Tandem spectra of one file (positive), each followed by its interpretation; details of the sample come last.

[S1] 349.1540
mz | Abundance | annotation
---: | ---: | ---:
247.1223 | 5 | C17H15N2+
248.1258 | 1 | 
261.1385 | 9 | C18H17N2+
262.1424 | 2 | 
289.1332 | 11 | C19H17N2O+
290.1374 | 3 | 
317.1281 | 75 | C20H17N2O2+
318.1314 | 19 | 
319.1354 | 2 | 
349.1544 | 100 | precursor
-> Composition C21H21N2O3+; not identified further. It comes off at 13.7 min.
Structure candidates for C21H20N2O3 [M+H]+, most likely first: COC(=O)C12CCC=C3CCC(=O)N(C=Cc4c1[nH]c1ccccc41)C32 0.15; CC=C1COC(OC)c2c1cc1n(c2=O)CCc2c-1[nH]c1ccccc21 0.04; CCC1=CN2CCc3c([nH]c4ccccc34)C2=CC1=C(C=O)C(=O)OC (in silico) 0.03; other 0.78

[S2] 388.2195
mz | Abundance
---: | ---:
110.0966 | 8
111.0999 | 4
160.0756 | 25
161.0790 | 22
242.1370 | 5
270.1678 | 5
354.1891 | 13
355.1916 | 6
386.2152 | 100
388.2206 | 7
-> Unknown. It comes off at 13.8 min.

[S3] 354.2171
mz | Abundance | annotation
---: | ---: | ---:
144.0806 | 100 | C10H10N+
168.1020 | 33 | C9H14NO2+
170.0961 | 15 | C12H12N+
198.1150 | 17 | C13H14N2+•
251.1541 | 94 | C17H19N2+
252.1569 | 16 | 
253.1704 | 16 | C17H21N2+
293.1277 | 33 | 
325.1905 | 29 | C20H25N2O2+
354.2188 | 67 | precursor
-> Tentative composition C21H28N3O2+. It comes off at 13.5 min.

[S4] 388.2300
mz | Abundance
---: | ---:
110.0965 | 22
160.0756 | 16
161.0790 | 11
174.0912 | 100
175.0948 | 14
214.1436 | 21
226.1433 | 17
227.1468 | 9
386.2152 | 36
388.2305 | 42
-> No annotation. It comes off at 13.3 min.

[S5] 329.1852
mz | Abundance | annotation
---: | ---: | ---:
98.9843 | 25 | 
156.1021 | 4 | 
159.0681 | 4 | 
168.1018 | 7 | C9H14NO2+
174.0912 | 100 | C11H12NO+
175.0950 | 17 | 
311.1753 | 11 | C19H23N2O2+
327.1700 | 9 | 
327.2071 | 9 | 
329.1855 | 99 | precursor
-> Likely formula C19H24N2O3 ([M+H]+, ion C19H25N2O3+). It comes off at 13.3 min.

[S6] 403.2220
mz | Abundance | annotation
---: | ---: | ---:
89.0599 | 29 | 
110.0963 | 7 | C7H12N+
133.0858 | 16 | 
174.0912 | 65 | C11H12NO+
175.0942 | 8 | 
177.1124 | 6 | 
230.1381 | 11 | C11H20NO4+
242.1386 | 6 | C12H20NO4+
401.2067 | 24 | 
403.2225 | 100 | precursor
-> Likely formula C22H30N2O5 ([M+H]+, ion C22H31N2O5+). It comes off at 13.0 min.

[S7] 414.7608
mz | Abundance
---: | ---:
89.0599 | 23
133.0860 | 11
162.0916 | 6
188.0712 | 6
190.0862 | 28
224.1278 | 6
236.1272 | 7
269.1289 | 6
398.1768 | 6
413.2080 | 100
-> Not annotated. It comes off at 13.4 min.

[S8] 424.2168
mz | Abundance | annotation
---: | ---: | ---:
83.0494 | 9 | C5H7O+
101.0599 | 9 | C5H9O2+
111.0442 | 33 | C6H7O2+
155.0701 | 81 | C8H11O3+
173.0808 | 100 | C8H13O4+
174.0842 | 11 | 
217.1069 | 56 | C10H17O5+
261.1331 | 22 | C12H21O6+
389.1805 | 77 | C18H29O9+
390.1836 | 20 | 
-> Likely formula C18H30O10 ([M+NH4]+, ion C18H34NO10+). Likely class: Carboxylic acids and derivatives. It comes off at 13.4 min.
Structure candidates for C18H30O10 [M+NH4]+, most likely first: O=C(O)CCCCC(=O)OCCOCCOCCOC(=O)CCCCC(=O)O 0.16; O=C(CCCCC(=O)OCCOC(=O)CCCCC(=O)OCCO)OCCO 0.05; O=C(O)CCCCC(=O)OCCOCCOC(=O)CCCCC(=O)OCCO (in silico) 0.03; other 0.76

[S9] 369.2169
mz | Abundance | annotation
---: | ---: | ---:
110.0964 | 10 | C7H12N+
144.0806 | 49 | C10H10N+
145.0840 | 6 | 
170.0963 | 13 | C12H12N+
225.1383 | 9 | C15H17N2+
226.1435 | 11 | C12H20NO3+
238.1432 | 8 | C13H20NO3+
253.1700 | 5 | C17H21N2+
337.1899 | 6 | C21H25N2O2+
369.2174 | 100 | precursor
-> [M+H]+ of Hirsutine (C22H28N2O3); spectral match. CCC1CN2CCc3c([nH]c4ccccc34)C2CC1C(=COC)C(=O)OC. Compound class: Corynanthean-type alkaloids. It comes off at 13.3 min.

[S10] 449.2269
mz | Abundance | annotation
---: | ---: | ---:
178.0863 | 20 | C10H12NO2+
190.0864 | 16 | C11H12NO2+
226.1440 | 16 | C12H20NO3+
232.0965 | 23 | C13H14NO3+
238.1438 | 69 | C13H20NO3+
239.1500 | 18 | 
403.2231 | 23 | C22H31N2O5+
431.2187 | 42 | C23H31N2O6+
432.2238 | 18 | 
449.2284 | 100 | precursor
-> Likely formula C23H32N2O7 ([M+H]+, ion C23H33N2O7+). It comes off at 13.2 min.

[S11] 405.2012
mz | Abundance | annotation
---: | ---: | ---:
84.0809 | 4 | C5H10N+
148.0391 | 7 | C8H6NO2+
174.0553 | 3 | C10H8NO2+
180.0653 | 6 | C9H10NO3+
255.1121 | 4 | C15H15N2O2+
341.1491 | 7 | C19H21N2O4+
373.1754 | 11 | C20H25N2O5+
374.1812 | 3 | 
403.2251 | 4 | 
405.2031 | 100 | precursor
-> Likely formula C21H28N2O6 ([M+H]+, ion C21H29N2O6+). It comes off at 13.5 min.

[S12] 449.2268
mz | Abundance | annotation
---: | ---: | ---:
110.0965 | 16 | C7H12N+
178.0858 | 21 | C10H12NO2+
226.1440 | 21 | C12H20NO3+
232.0968 | 25 | C13H14NO3+
238.1438 | 66 | C13H20NO3+
239.1483 | 15 | 
403.2230 | 24 | C22H31N2O5+
413.2061 | 14 | C23H29N2O5+
431.2173 | 39 | C23H31N2O6+
449.2285 | 100 | precursor
-> Likely formula C23H32N2O7 ([M+H]+, ion C23H33N2O7+). It comes off at 13.8 min.

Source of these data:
Organism or sample type: Mitragyna speciosa
Acquired on: Q Exactive Plus
Sample: material: leaf; method: positive mode, Q Exactive Plus; strain: red vein
Dataset: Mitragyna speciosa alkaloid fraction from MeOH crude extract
